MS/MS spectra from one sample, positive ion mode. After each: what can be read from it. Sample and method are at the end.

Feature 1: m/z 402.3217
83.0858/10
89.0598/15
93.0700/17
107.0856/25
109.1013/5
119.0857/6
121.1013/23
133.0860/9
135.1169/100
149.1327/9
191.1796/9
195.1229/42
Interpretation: Composition C22H44NO5+; not identified further. Confidence 0.99. Retention 643 s.

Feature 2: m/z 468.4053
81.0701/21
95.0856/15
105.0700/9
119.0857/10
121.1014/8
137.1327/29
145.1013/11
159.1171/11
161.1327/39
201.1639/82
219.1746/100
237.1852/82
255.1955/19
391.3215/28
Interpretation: Best ion formula, uncertain: C28H54NO4+. Confidence 0.88. Retention 706 s.

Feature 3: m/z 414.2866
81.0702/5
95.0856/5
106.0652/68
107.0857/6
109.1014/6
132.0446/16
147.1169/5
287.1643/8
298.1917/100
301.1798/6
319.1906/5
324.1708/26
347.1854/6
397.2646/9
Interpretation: C23H36N5O2+; most likely C23H32N4O2 as [M+NH4]+. No structure assigned. Likely class: Benzene and substituted derivatives. Confidence 0.90. Retention 577 s.
Possible structures for C23H32N4O2 [M+NH4]+ (probability): 47% CCCCNC(=O)Nc1ccc(Cc2ccc(NC(=O)NCCCC)cc2)cc1; 16% CC(C)CNC(=O)Nc1ccc(Cc2ccc(NC(=O)NCC(C)C)cc2)cc1; 37% other

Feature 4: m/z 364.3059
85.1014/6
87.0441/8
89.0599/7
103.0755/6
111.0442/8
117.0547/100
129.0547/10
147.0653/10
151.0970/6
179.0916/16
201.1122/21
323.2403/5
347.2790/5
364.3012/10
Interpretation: C19H42NO5+; most likely C19H38O5 as [M+NH4]+. No structure assigned. Confidence 0.94. Retention 677 s.
Possible structures for C19H38O5 [M+NH4]+ (probability): 29% methyl 2-[2-(2-dodecoxyethoxy)ethoxy]acetate, CCCCCCCCCCCCOCCOCCOCC(=O)OC; 9% dodecyl 2-[2-(2-methoxyethoxy)ethoxy]acetate, CCCCCCCCCCCCOC(=O)COCCOCCOC; 62% other

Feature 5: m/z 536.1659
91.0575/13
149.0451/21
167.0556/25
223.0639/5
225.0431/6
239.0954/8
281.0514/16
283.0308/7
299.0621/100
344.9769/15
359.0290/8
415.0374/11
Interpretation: Not annotated. Retention 739 s.

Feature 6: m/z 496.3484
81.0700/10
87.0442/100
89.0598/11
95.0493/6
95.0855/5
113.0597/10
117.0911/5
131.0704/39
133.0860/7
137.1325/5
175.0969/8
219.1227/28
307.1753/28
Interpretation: Fragment formulas: 219.1227 C10H19O5+, 131.0704 C6H11O3+, 87.0442 C4H7O2+. C24H50NO9+; most likely C24H46O9 as [M+NH4]+. No structure assigned. Confidence 0.99. Retention 540 s.

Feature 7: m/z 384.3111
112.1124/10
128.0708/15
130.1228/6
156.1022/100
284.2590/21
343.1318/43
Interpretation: Composition C22H42NO4+; not identified further. Confidence 1.00. Retention 705 s.

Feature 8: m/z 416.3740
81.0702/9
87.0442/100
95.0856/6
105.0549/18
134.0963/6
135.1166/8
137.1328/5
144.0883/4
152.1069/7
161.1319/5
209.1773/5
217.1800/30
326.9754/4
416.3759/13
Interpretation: Best ion formula, uncertain: C24H50NO4+. Confidence 0.82. Retention 714 s.

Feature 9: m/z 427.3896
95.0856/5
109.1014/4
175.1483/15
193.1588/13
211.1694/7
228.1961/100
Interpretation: Best ion formula, uncertain: C25H51N2O3+. This ion alone may not settle the call. Confidence 0.84. Retention 665 s.

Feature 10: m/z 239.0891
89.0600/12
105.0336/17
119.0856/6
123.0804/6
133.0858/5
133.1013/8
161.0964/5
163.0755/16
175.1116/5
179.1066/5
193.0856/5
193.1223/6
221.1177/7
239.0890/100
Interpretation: Composition C10H16NaO5+; not identified further. This ion alone may not settle the call. Confidence 0.94. Retention 806 s.

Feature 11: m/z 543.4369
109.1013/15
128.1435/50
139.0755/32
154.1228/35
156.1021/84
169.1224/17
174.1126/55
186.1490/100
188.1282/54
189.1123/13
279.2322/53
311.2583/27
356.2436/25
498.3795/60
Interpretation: Fragments: 498.3795 C28H52NO6+, 186.1490 C10H20NO2+, 174.1126 C8H16NO3+, 156.1021 C8H14NO2+. Composition C30H59N2O6+; not identified further. Confidence 0.91. Retention 646 s.

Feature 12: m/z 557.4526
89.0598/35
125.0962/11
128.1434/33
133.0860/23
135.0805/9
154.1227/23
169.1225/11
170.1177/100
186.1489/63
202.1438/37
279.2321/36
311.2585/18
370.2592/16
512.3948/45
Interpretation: Composition C31H61N2O6+; not identified further. Likely class: Fatty Acyls. Confidence 0.98. Retention 653 s.

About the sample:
Source given for the study: environmental samples
Acquired on: Q Exactive
Preparation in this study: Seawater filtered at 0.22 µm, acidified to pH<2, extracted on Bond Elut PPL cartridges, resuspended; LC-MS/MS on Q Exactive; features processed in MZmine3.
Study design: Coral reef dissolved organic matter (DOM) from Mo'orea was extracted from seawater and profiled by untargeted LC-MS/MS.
Material: seawater DOM (PPL extract)
Method: Q Exactive LC-MS/MS, PPL extract
Setting: coral reef, Mo'orea
Data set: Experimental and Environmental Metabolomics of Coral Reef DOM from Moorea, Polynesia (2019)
